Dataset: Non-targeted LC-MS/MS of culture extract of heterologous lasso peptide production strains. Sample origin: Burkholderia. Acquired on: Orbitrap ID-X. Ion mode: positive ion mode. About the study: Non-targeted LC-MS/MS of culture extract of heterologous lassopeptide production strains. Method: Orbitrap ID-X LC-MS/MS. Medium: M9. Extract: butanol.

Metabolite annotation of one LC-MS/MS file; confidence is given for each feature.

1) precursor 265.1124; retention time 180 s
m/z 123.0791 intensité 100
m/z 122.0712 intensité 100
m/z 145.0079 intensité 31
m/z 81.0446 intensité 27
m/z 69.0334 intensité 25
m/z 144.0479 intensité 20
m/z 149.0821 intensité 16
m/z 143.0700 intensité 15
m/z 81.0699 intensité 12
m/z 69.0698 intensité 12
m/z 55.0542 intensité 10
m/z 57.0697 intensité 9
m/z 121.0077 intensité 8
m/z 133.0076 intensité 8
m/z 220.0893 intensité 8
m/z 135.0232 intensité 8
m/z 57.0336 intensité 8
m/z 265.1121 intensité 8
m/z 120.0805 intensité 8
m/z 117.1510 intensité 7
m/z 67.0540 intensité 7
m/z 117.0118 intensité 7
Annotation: Composition C12H17N4OS+; not identified further.
Assigned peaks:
  55.0542 C4H7+
  57.0336 C3H5O+
  57.0697 C4H9+
  67.0540 C5H7+
  69.0334 C4H5O+
  69.0698 C5H9+
  81.0446 C4H5N2+
  81.0699 C6H9+
  117.0118 C3H5N2OS+
  120.0805 C8H10N+
  122.0712 C6H8N3+
  123.0791 C6H9N3+•
  144.0479 C6H10NOS+
  149.0821 C7H9N4+
  220.0893 C11H14N3S+
  265.1121 C12H17N4OS+ precursor

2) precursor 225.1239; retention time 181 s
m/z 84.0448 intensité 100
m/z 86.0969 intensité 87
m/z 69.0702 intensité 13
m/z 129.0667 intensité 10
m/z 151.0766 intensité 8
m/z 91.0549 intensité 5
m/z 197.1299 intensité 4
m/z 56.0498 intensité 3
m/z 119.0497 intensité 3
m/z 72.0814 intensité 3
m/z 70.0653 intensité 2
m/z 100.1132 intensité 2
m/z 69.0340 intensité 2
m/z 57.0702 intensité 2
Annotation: Composition C11H17N2O3+; not identified further.
Assigned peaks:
  69.0702 C5H9+
  84.0448 C4H6NO+
  86.0969 C5H12N+
  91.0549 C7H7+
  129.0667 C5H9N2O2+

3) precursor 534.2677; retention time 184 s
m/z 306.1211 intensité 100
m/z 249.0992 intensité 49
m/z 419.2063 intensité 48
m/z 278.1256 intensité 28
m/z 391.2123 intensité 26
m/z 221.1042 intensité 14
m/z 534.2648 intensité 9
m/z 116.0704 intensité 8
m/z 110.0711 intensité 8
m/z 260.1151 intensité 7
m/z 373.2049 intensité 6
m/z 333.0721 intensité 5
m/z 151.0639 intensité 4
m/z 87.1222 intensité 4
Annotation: Ion C24H36N7O7+, likely [M+H]+ of C24H35N7O7; structure open. Likely class: Polypeptides.
Ranked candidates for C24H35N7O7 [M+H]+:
  CCC(C)C(NC(=O)CNC(=O)C(Cc1cnc[nH]1)NC(=O)C1CCC(=O)N1)C(=O)N1CCCC1C(=O)O (in silico): 7%
  CC(C)CC(NC(=O)CNC(=O)C(Cc1cnc[nH]1)NC(=O)C1CCC(=O)N1)C(=O)N1CCCC1C(=O)O (in silico): 3%
  other: 90%
Assigned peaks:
  110.0711 C5H8N3+
  116.0704 C5H10NO2+
  278.1256 C12H16N5O3+
  306.1211 C15H18N2O5+•
  333.0721 C15H13N2O7+
  534.2648 C24H36N7O7+ precursor

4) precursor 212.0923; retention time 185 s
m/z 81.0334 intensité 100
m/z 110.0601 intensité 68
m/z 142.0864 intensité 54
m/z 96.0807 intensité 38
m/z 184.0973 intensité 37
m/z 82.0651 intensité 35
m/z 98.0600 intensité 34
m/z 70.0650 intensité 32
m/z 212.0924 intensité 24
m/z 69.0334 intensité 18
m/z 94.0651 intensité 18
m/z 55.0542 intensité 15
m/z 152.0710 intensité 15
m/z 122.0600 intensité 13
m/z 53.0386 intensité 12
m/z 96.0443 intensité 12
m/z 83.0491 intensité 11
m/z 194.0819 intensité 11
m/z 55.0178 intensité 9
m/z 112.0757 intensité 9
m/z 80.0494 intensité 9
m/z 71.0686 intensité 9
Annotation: Composition C10H14NO4+; not identified further.
Assigned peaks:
  53.0386 C4H5+
  55.0178 C3H3O+
  55.0542 C4H7+
  69.0334 C4H5O+
  70.0650 C4H8N+
  80.0494 C5H6N+
  81.0334 C5H5O+
  82.0651 C5H8N+
  83.0491 C5H7O+
  94.0651 C6H8N+
  96.0443 C5H6NO+
  96.0807 C6H10N+
  98.0600 C5H8NO+
  110.0601 C6H8NO+
  112.0757 C6H10NO+
  122.0600 C7H8NO+
  142.0864 C7H12NO2+
  152.0710 C8H10NO2+
  184.0973 C9H14NO3+
  194.0819 C10H12NO3+
  212.0924 C10H14NO4+ precursor

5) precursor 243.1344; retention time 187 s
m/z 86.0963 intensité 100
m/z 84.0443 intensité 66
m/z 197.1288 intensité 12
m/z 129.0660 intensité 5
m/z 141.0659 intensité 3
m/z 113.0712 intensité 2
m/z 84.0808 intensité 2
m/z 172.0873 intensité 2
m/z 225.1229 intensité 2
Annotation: Composition C11H19N2O4+; not identified further. Likely class: Carboxylic acids and derivatives.
Assigned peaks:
  84.0443 C4H6NO+
  86.0963 C5H12N+
  129.0660 C5H9N2O2+
  197.1288 C10H17N2O2+

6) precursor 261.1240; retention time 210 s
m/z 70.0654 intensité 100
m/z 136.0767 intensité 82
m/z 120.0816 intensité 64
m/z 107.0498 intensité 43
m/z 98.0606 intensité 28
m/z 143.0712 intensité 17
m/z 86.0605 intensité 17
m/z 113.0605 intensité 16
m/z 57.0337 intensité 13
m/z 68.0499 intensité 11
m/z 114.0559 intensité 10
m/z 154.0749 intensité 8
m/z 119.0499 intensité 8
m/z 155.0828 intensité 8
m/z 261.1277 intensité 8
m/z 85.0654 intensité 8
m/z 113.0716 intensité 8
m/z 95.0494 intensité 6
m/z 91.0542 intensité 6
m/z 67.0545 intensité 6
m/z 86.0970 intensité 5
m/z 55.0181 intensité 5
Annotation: Ion C14H17N2O3+, likely [M+H]+ of C14H16N2O3; structure open. Likely class: Carboxylic acids and derivatives.
Ranked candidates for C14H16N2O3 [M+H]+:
  cyclo(Phe-4-Hyp), O=C1C(Cc2ccccc2)N=C(O)C2CC(O)CN12: 30%
  cyclo(tyrosyl-prolyl), O=C1NC(Cc2ccc(O)cc2)C(=O)N2CCCC12: 27%
  cyclo(-L-Phe-D-6-Hyp), O=C1C(Cc2ccccc2)N=C(O)C2(O)CCCN12: 9%
  O=C1NC(Cc2ccccc2)C(=O)N2CCC(O)C12: 3%
  other: 31%
Assigned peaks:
  55.0181 C3H3O+
  57.0337 C3H5O+
  67.0545 C5H7+
  68.0499 C4H6N+
  70.0654 C4H8N+
  85.0654 C5H9O+
  86.0605 C4H8NO+
  86.0970 C5H12N+
  91.0542 C7H7+
  95.0494 C6H7O+
  98.0606 C5H8NO+
  107.0498 C7H7O+
  113.0605 C6H9O2+
  113.0716 C5H9N2O+
  114.0559 C5H8NO2+
  119.0499 C8H7O+
  120.0816 C8H10N+
  143.0712 C7H11O3+

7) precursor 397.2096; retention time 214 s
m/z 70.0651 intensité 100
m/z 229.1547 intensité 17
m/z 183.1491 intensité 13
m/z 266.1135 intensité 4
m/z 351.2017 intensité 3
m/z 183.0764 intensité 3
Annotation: Ion C18H29N4O6+, likely [M+H]+ of C18H28N4O6; structure open.
Ranked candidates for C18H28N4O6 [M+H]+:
  CCC(C)C(NC(=O)C1CCCN1C(=O)CNC(=O)C1CCC(=O)N1)C(=O)O (in silico): 11%
  CC(C)CC(NC(=O)C1CCCN1C(=O)CNC(=O)C1CCC(=O)N1)C(=O)O (in silico): 3%
  other: 86%
Assigned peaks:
  70.0651 C4H8N+
  183.1491 C10H19N2O+
  229.1547 C11H21N2O3+

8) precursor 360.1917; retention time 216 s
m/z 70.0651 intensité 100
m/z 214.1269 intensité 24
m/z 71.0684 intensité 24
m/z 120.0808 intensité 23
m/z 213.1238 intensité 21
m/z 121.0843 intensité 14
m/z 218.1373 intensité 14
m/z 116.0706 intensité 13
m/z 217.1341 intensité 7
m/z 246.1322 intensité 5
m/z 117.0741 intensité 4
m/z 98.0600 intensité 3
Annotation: Ion C19H26N3O4+, likely [M+H]+ of C19H25N3O4; structure open. Likely class: Polypeptides.
Ranked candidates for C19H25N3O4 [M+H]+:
  Phe-Pro-Pro, NC(Cc1ccccc1)C(=O)N1CCCC1C(=O)N1CCCC1C(=O)O: 39%
  other: 61%
Assigned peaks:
  70.0651 C4H8N+
  116.0706 C5H10NO2+
  120.0808 C8H10N+
  213.1238 C10H17N2O3+
  217.1341 C13H17N2O+
